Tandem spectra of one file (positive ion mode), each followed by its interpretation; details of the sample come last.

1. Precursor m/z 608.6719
strong (>30%): 282.3166 [C19H40N+] 606.6955
medium (5-30%): 520.5853 [C36H74N+] 264.2691 86.0974 [C5H12N+] 184.0750 282.2820 265.2750 79.0548 521.5865 283.3235 262.2552 250.2548 310.3112 97.0992 143.0124 454.5077 81.0712 [C6H9+]
weak (<5%): 309.3218 328.3500 125.0002 254.2861 [C17H36N+]
Call: Composition C41H86NO+; not identified further. Confidence 0.93. Retention 7.2 min.

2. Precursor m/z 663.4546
strong (>30%): 327.0792 495.2666 [C30H40O4P+] 439.2051 [C26H32O4P+] 383.1419 [C22H24O4P+] 251.0483 551.3297 [C34H48O4P+]
medium (5-30%): 147.1176 496.2695 440.2076 328.0816 607.3932 [C38H56O4P+] 663.4536 [C42H64O4P+ precursor] 384.1454 552.3318 91.0539 608.3965 307.1126 252.0524
weak (<5%): 119.0860 105.0711 497.2744
Call: [M+H]+ of C42H63O4P. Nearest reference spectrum Tris(2,4-di-tert-butylphenyl)phosphate, CC(C)(C)c1ccc(OP(=O)(Oc2ccc(C(C)(C)C)cc2C(C)(C)C)Oc2ccc(C(C)(C)C)cc2C(C)(C)C)c(C(C)(C)C)c1; the fit is partial, so an isomer is as likely. Retention 7.0 min.

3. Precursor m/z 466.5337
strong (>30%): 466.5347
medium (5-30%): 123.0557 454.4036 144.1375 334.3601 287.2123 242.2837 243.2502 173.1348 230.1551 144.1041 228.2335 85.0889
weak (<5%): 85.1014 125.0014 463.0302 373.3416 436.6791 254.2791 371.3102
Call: No confident match or formula. Retention 7.2 min.

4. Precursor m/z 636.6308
strong (>30%): 264.2692 [C18H34N+]
medium (5-30%): 265.2719 82.0660 [C5H8N+] 282.2828 262.2581 96.0800 [C6H10N+] 95.0863 [C7H11+] 310.3203 83.0859 [C6H11+] 252.2702 [C17H34N+] 266.2835 [C18H36N+]
weak (<5%): 93.0691 [C7H9+] 522.5996 [C36H76N+] 250.2530 [C17H32N+]
Call: Cer 18:1;O2/23:0, C41H81NO3, [M+H]+; ceramide by its class-specific fragments. Retention 7.5 min.

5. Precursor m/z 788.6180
strong (>30%): 184.0747
medium (5-30%): 86.0966 [C5H12N+] 125.0006 185.0783
Call: PC 36:1, C44H86NO8P, [M+H]+; phosphatidylcholine by its class-specific fragments. Retention 7.4 min.

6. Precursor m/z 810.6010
strong (>30%): 184.0745
medium (5-30%): 86.0965 [C5H12N+] 125.0005 185.0784
Call: PC 38:4, C46H84NO8P, [M+H]+; phosphatidylcholine by its class-specific fragments. Retention 7.3 min.

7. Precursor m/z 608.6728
strong (>30%): 282.3185 [C19H40N+] 266.2858 [C18H36N+] 520.5858 [C36H74N+]
medium (5-30%): 283.3223 264.2708 606.6925 268.2979 267.2898 521.5808 340.3568 [C22H46NO+] 184.0761 310.3141 95.0878 492.5502 [C34H70N+] 282.2795 265.2810 482.5300 [C32H68NO+] 83.0849 [C6H11+]
weak (<5%): 522.5977 [C36H76N+] 296.3299 [C20H42N+] 124.9978 589.6126
Call: Composition C41H86NO+; not identified further. Confidence 0.97. Retention 7.4 min.

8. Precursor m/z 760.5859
strong (>30%): 184.0745
medium (5-30%): 86.0966 [C5H12N+] 125.0004 185.0778
Call: PC 34:1, C42H82NO8P, [M+H]+; phosphatidylcholine by its class-specific fragments. Retention 7.4 min.

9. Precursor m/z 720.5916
strong (>30%): 184.0744
medium (5-30%): 86.0967 [C5H12N+] 124.9997 185.0785 718.8121
Call: ether phosphatidylcholine; PC O-32:0; C40H82NO7P; [M+H]+. Retention 6.8 min.

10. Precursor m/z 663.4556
strong (>30%): 327.0791 495.2676 [C30H40O4P+] 383.1421 [C22H24O4P+] 439.2046 [C26H32O4P+] 251.0478 551.3300 [C34H48O4P+]
medium (5-30%): 147.1180 496.2702 328.0829 607.3920 [C38H56O4P+] 663.4551 [C42H64O4P+ precursor] 91.0546 440.2084 384.1480 552.3311 608.3939 307.1083
weak (<5%): 497.2694 252.0507
Call: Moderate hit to Tris(2,4-di-tert-butylphenyl)phosphate, CC(C)(C)c1ccc(OP(=O)(Oc2ccc(C(C)(C)C)cc2C(C)(C)C)Oc2ccc(C(C)(C)C)cc2C(C)(C)C)c(C(C)(C)C)c1; C42H63O4P as [M+H]+. The formula is firmer than the structure. Retention 7.0 min.

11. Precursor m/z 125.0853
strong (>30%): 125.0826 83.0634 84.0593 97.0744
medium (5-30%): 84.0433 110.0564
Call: Unassigned. Retention 7.5 min.

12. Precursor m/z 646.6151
strong (>30%): 262.2555 [C18H32N+] 264.2694 [C18H34N+] 82.0647 [C5H8N+]
medium (5-30%): 280.2627 [C18H34NO+] 81.0707 [C6H9+] 282.2863 79.0533 [C6H7+] 184.0751 263.2544 96.0809 [C6H10N+] 265.2751 93.0690 [C7H9+] 250.2546 [C17H32N+] 86.0966 [C5H12N+] 94.0657 [C6H8N+] 95.0869 [C7H11+] 643.5887 252.2705 [C17H34N+] 628.6028 [C42H78NO2+] 83.0685
weak (<5%): 610.5910 [C42H76NO+]
Call: C42H80NO3+; most likely C42H79NO3 as [M+H]+. No structure assigned. Confidence 0.94. Retention 6.9 min.

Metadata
Organism or sample type: Mus musculus
MS platform: maXis
Study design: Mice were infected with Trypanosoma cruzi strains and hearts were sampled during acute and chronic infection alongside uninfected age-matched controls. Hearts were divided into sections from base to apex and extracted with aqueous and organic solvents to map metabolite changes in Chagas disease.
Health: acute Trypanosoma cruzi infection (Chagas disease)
Material: heart tissue
Data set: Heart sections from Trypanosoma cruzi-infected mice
